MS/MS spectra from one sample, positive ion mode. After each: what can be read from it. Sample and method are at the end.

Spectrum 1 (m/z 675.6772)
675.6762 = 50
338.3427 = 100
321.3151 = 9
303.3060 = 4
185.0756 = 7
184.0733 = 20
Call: The ion is C44H87N2O2+. RT 276 s.
Fragment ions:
- 303.3060: C22H39+
- 321.3151: C22H41O+
- 338.3427: C22H44NO+
- 675.6762: C44H87N2O2+ (precursor)

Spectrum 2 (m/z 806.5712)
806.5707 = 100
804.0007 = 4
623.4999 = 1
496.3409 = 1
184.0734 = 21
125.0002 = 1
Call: phosphatidylcholine; PC 38:6; C46H80NO8P; [M+H]+. RT 376 s.
Fragment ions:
- 125.0002: C2H6O4P+
- 184.0734: C5H15NO4P+
- 806.5707: C46H81NO8P+ (precursor)

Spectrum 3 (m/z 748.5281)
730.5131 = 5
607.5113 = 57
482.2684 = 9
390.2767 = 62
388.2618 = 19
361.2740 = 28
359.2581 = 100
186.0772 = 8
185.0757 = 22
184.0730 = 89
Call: The ion is C43H75NO7P+. Likely class: Glycerophospholipids. RT 388 s.
Fragment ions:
- 184.0730: C5H15NO4P+
- 359.2581: C23H35O3+
- 361.2740: C23H37O3+
- 482.2684: C25H41NO6P+
- 607.5113: C41H67O3+
- 730.5131: C43H73NO6P+ loss of H2O

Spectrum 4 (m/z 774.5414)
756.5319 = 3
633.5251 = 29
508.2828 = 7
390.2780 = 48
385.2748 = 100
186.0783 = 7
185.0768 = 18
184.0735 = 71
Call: The ion is C45H77NO7P+. Likely class: Glycerophospholipids. RT 407 s.
Fragment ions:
- 184.0735: C5H15NO4P+
- 385.2748: C25H37O3+
- 508.2828: C27H43NO6P+
- 633.5251: C43H69O3+

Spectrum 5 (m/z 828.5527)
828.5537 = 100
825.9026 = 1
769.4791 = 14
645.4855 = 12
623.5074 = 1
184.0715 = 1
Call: Likely formula C46H80NO8P ([M+Na]+, ion C46H80NNaO8P+). Likely class: Glycerophospholipids. RT 364 s.
Fragment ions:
- 769.4791: C43H71NaO8P+ loss of C3H9N
- 828.5537: C46H80NNaO8P+ (precursor)

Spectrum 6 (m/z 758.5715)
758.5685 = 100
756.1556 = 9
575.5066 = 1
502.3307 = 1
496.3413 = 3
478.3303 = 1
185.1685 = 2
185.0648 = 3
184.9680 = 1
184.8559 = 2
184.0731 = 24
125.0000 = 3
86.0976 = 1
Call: Level 3: PC 34:2 | C42H80NO8P | [M+H]+. RT 379 s.
Fragment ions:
- 125.0000: C2H6O4P+
- 184.0731: C5H15NO4P+
- 478.3303: C24H49NO6P+
- 496.3413: C24H51NO7P+
- 502.3307: C26H49NO6P+
- 758.5685: C42H81NO8P+ (precursor)

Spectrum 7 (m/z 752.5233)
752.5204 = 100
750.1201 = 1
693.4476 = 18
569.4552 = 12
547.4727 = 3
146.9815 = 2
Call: Likely formula C40H76NO8P ([M+Na]+, ion C40H76NNaO8P+). Likely class: Glycerophospholipids. RT 342 s.
Fragment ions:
- 146.9815: C2H5NaO4P+
- 547.4727: C35H63O4+
- 693.4476: C37H67NaO8P+ loss of C3H9N
- 752.5204: C40H76NNaO8P+ (precursor)

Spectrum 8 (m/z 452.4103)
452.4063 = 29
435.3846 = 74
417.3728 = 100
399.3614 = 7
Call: Tentative composition C28H54NO3+. RT 241 s.
Fragment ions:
- 399.3614: C28H47O+ loss of 2 H2O + NH3
- 417.3728: C28H49O2+ loss of H2O + NH3
- 435.3846: C28H51O3+ loss of NH3
- 452.4063: C28H54NO3+ (precursor)

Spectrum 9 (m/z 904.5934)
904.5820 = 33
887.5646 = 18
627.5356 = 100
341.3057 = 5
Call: Likely formula C47H83O13P ([M+NH4]+, ion C47H87NO13P+). Likely class: Glycerophospholipids. RT 357 s.
Fragment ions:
- 341.3057: C21H41O3+
- 627.5356: C41H71O4+
- 887.5646: C47H84O13P+ loss of NH3
- 904.5820: C47H87NO13P+ (precursor)

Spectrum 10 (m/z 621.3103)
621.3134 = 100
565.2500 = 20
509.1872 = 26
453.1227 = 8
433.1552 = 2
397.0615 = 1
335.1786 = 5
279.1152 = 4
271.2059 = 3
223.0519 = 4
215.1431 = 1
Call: Likely formula C33H50O7P2 ([M+H]+, ion C33H51O7P2+). Likely class: Benzene and substituted derivatives. RT 292 s.
Structure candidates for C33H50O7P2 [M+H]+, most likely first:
- 0.30 CC(C)(C)c1ccc(OP2OCC3(CO2)COP(=O)(Oc2ccc(C(C)(C)C)cc2C(C)(C)C)OC3)c(C(C)(C)C)c1
- 0.04 CC(C)(C)c1ccc(OP2(=O)OCC3(CO2)COP(=O)(c2ccc(C(C)(C)C)cc2C(C)(C)C)OC3)c(C(C)(C)C)c1 (in silico)
- 0.66 none of these
Fragment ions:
- 215.1431: C15H19O+
- 223.0519: C11H12O3P+
- 271.2059: C19H27O+
- 397.0615: C17H19O7P2+
- 433.1552: C19H31O7P2+
- 453.1227: C21H27O7P2+
- 509.1872: C25H35O7P2+
- 565.2500: C29H43O7P2+ loss of C4H8
- 621.3134: C33H51O7P2+ (precursor)

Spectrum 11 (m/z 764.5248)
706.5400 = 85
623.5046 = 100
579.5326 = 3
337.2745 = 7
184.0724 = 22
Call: The ion is C43H75NO8P+. Likely class: Glycerophospholipids. RT 365 s.
Fragment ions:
- 184.0724: C5H15NO4P+
- 337.2745: C21H37O3+
- 623.5046: C41H67O4+

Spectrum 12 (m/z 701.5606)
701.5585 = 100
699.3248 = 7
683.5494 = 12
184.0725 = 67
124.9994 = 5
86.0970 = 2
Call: Lipid: SM 34:2;O2 (C39H77N2O6P, [M+H]+). RT 320 s.
Fragment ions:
- 124.9994: C2H6O4P+
- 184.0725: C5H15NO4P+
- 683.5494: C39H76N2O5P+ loss of H2O
- 701.5585: C39H78N2O6P+ (precursor)

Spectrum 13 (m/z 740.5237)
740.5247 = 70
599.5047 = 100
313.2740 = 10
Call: The ion is C41H75NO8P+. Likely class: Glycerophospholipids. RT 388 s.
Fragment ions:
- 313.2740: C19H37O3+
- 599.5047: C39H67O4+
- 740.5247: C41H75NO8P+ (precursor)

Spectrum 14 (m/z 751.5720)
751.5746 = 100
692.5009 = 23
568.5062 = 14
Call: [M+Na]+ of SM 36:2;O2, C41H81N2O6P. RT 369 s.
Fragment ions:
- 692.5009: C38H72NNaO6P+ loss of C3H9N
- 751.5746: C41H81N2NaO6P+ (precursor)

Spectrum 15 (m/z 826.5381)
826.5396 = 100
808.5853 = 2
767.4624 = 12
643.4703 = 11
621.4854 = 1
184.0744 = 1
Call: Likely formula C46H78NO8P ([M+Na]+, ion C46H78NNaO8P+). Likely class: Glycerophospholipids. RT 336 s.
Fragment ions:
- 767.4624: C43H69NaO8P+ loss of C3H9N
- 826.5396: C46H78NNaO8P+ (precursor)

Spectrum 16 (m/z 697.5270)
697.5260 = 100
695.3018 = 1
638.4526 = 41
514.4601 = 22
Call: [M+Na]+ of SM 32:1;O2, C37H75N2O6P. RT 311 s.
Fragment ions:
- 638.4526: C34H66NNaO6P+ loss of C3H9N
- 697.5260: C37H75N2NaO6P+ (precursor)

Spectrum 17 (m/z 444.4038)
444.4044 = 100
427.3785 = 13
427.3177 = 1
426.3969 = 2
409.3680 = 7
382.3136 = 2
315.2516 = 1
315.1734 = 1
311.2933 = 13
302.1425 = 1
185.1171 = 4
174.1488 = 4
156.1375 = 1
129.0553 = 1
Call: Tentative composition C26H54NO4+. Likely class: Fatty Acyls. RT 271 s.
Fragment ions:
- 129.0553: C6H9O3+
- 156.1375: C9H18NO+
- 174.1488: C9H20NO2+
- 185.1171: C10H17O3+
- 311.2933: C20H39O2+
- 315.2516: C18H35O4+
- 409.3680: C26H49O3+ loss of H2O + NH3
- 427.3785: C26H51O4+ loss of NH3
- 444.4044: C26H54NO4+ (precursor)

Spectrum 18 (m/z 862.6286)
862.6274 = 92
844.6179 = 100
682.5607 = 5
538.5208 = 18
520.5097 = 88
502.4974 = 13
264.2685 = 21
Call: C46H87NO13, seen as [M+H]+: Hex2Cer 18:1;O2/16:0. Double-bond positions are not determined. Compound class: dihexosylceramide. RT 354 s.
Fragment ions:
- 264.2685: C18H34N+
- 502.4974: C34H64NO+
- 520.5097: C34H66NO2+
- 538.5208: C34H68NO3+
- 682.5607: C40H76NO7+
- 844.6179: C46H86NO12+ loss of H2O
- 862.6274: C46H88NO13+ (precursor)

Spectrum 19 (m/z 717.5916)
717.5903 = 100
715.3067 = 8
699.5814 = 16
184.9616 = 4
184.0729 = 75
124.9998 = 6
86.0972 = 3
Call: Level 3: SM 35:1;O2 | C40H81N2O6P | [M+H]+. RT 375 s.
Fragment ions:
- 124.9998: C2H6O4P+
- 184.0729: C5H15NO4P+
- 699.5814: C40H80N2O5P+ loss of H2O
- 717.5903: C40H82N2O6P+ (precursor)

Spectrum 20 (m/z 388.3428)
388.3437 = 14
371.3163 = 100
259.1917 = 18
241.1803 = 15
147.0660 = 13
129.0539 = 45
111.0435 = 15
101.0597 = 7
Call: The ion is C22H46NO4+. Likely class: Fatty Acyls. RT 254 s.
Fragment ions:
- 101.0597: C5H9O2+
- 111.0435: C6H7O2+
- 129.0539: C6H9O3+
- 147.0660: C6H11O4+
- 259.1917: C14H27O4+
- 371.3163: C22H43O4+ loss of NH3
- 388.3437: C22H46NO4+ (precursor)

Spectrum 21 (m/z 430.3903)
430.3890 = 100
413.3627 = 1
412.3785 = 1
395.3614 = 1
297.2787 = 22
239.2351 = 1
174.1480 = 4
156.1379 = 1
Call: Likely formula C25H51NO4 ([M+H]+, ion C25H52NO4+). Likely class: Fatty Acyls. RT 240 s.
Structure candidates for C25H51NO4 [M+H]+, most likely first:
- 0.17 CCCCCCCCCCCCCCCC(=O)OC(C)CN(CC(C)O)CC(C)O (in silico)
- 0.83 none of these
Fragment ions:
- 156.1379: C9H18NO+
- 174.1480: C9H20NO2+
- 297.2787: C19H37O2+
- 412.3785: C25H50NO3+ loss of H2O
- 413.3627: C25H49O4+ loss of NH3
- 430.3890: C25H52NO4+ (precursor)

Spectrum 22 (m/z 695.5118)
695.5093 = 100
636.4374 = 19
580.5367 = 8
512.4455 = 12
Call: [M+Na]+ of SM 32:2;O2, C37H73N2O6P. RT 278 s.
Fragment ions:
- 636.4374: C34H64NNaO6P+ loss of C3H9N
- 695.5093: C37H73N2NaO6P+ (precursor)

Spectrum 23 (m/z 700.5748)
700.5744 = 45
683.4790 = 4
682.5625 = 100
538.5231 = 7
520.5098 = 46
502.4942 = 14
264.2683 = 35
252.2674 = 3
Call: Fragments are those of a hexosylceramide. Mass fits HexCer 18:1;O2/16:0, C40H77NO8, as [M+H]+. RT 372 s.
Fragment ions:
- 264.2683: C18H34N+
- 520.5098: C34H66NO2+
- 682.5625: C40H76NO7+ loss of H2O
- 700.5744: C40H78NO8+ (precursor)

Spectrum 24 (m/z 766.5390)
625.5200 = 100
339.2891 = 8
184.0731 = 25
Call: The ion is C43H77NO8P+. Likely class: Glycerophospholipids. RT 394 s.
Fragment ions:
- 184.0731: C5H15NO4P+
- 339.2891: C21H39O3+
- 625.5200: C41H69O4+

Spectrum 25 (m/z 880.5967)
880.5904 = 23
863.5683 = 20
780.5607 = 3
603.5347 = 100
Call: Level 3: PI 36:2 | C45H83O13P | [M+NH4]+. Only the total of carbons and double bonds is known. RT 357 s.
Fragment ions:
- 603.5347: C39H71O4+
- 863.5683: C45H84O13P+ loss of NH3
- 880.5904: C45H87NO13P+ (precursor)

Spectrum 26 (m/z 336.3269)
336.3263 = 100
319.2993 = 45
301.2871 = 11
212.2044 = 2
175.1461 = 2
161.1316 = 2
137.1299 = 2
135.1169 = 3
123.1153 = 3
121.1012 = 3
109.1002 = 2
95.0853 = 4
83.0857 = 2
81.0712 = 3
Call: The ion is C22H42NO+. RT 236 s.
Fragment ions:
- 83.0857: C6H11+
- 95.0853: C7H11+
- 109.1002: C8H13+
- 121.1012: C9H13+
- 135.1169: C10H15+
- 161.1316: C12H17+
- 301.2871: C22H37+ loss of H2O + NH3
- 319.2993: C22H39O+ loss of NH3
- 336.3263: C22H42NO+ (precursor)

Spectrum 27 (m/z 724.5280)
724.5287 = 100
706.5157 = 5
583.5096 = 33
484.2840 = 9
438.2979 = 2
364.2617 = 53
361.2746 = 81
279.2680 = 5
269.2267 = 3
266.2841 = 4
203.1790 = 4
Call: The ion is C41H75NO7P+. Likely class: Glycerophospholipids. RT 403 s.
Fragment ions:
- 203.1790: C15H23+
- 266.2841: C18H36N+
- 269.2267: C20H29+
- 279.2680: C19H35O+
- 361.2746: C23H37O3+
- 484.2840: C25H43NO6P+
- 583.5096: C39H67O3+
- 706.5157: C41H73NO6P+ loss of H2O
- 724.5287: C41H75NO7P+ (precursor)

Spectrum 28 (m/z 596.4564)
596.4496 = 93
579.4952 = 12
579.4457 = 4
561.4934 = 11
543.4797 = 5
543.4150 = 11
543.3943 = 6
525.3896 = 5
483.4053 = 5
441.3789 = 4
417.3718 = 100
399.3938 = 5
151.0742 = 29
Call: Likely formula C34H58O7 ([M+NH4]+, ion C34H62NO7+). Likely class: Prenol lipids. RT 284 s.
Structure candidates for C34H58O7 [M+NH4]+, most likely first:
- 0.08 Cc1c(OC2OC(CO)C(O)C(O)C2O)cc2c(c1C)OC(C)(CCCC(C)CCCC(C)CCCC(C)C)CC2 (in silico)
- 0.05 Cc1c(C)c2c(c(C3OC(CO)C(O)C(O)C3O)c1O)CCC(C)(CCCC(C)CCCC(C)CCCC(C)C)O2
- 0.87 none of these
Fragment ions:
- 151.0742: C9H11O2+
- 417.3718: C28H49O2+
- 483.4053: C29H55O5+
- 596.4496: C34H62NO7+ (precursor)

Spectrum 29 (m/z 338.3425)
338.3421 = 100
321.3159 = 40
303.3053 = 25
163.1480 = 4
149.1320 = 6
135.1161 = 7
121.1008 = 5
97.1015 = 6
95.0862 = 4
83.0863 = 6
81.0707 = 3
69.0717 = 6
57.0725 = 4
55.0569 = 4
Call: FA 22:1 amide, C22H43NO, [M+H]+ (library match). Double-bond position and branching are not determined. (fatty acid amide). RT 274 s.
Fragment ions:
- 81.0707: C6H9+
- 83.0863: C6H11+
- 95.0862: C7H11+
- 97.1015: C7H13+
- 121.1008: C9H13+
- 135.1161: C10H15+
- 149.1320: C11H17+
- 163.1480: C12H19+
- 303.3053: C22H39+ loss of H2O + NH3
- 321.3159: C22H41O+ loss of NH3
- 338.3421: C22H44NO+ (precursor)

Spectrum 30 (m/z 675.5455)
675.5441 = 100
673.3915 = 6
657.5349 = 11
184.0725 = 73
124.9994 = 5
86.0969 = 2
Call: Fragments are those of a sphingomyelin. Mass fits SM 32:1;O2, C37H75N2O6P, as [M+H]+. RT 310 s.
Fragment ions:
- 124.9994: C2H6O4P+
- 184.0725: C5H15NO4P+
- 657.5349: C37H74N2O5P+ loss of H2O
- 675.5441: C37H76N2O6P+ (precursor)

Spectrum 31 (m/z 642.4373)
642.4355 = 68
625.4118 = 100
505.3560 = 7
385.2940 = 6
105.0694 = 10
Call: Tentative composition C38H60NO7+. RT 301 s.
Fragment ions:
- 105.0694: C8H9+
- 385.2940: C22H41O5+
- 625.4118: C38H57O7+ loss of NH3
- 642.4355: C38H60NO7+ (precursor)

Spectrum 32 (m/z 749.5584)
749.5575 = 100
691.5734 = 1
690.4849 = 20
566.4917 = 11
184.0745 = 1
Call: Likely formula C41H79N2O6P ([M+Na]+, ion C41H79N2NaO6P+). Likely class: Sphingolipids. RT 341 s.
Fragment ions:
- 184.0745: C12H10NO+
- 690.4849: C38H70NNaO6P+ loss of C3H9N
- 749.5575: C41H79N2NaO6P+ (precursor)

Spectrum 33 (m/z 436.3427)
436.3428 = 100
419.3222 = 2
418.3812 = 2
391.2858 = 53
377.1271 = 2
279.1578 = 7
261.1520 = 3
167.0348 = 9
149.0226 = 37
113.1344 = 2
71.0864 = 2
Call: Likely formula C26H42O4 ([M+NH4]+, ion C26H46NO4+). Likely class: Benzene and substituted derivatives. RT 234 s.
Fragment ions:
- 149.0226: C8H5O3+
- 279.1578: C16H23O4+
- 391.2858: C24H39O4+ loss of C2H7N
- 436.3428: C26H46NO4+ (precursor)

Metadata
Species: Homo sapiens
Time: 1 month
Treatment: subcutaneous leptin
Material: serum
Clinical group: fatty liver disease (NAFLD)
Method: positive mode QTOF
Study: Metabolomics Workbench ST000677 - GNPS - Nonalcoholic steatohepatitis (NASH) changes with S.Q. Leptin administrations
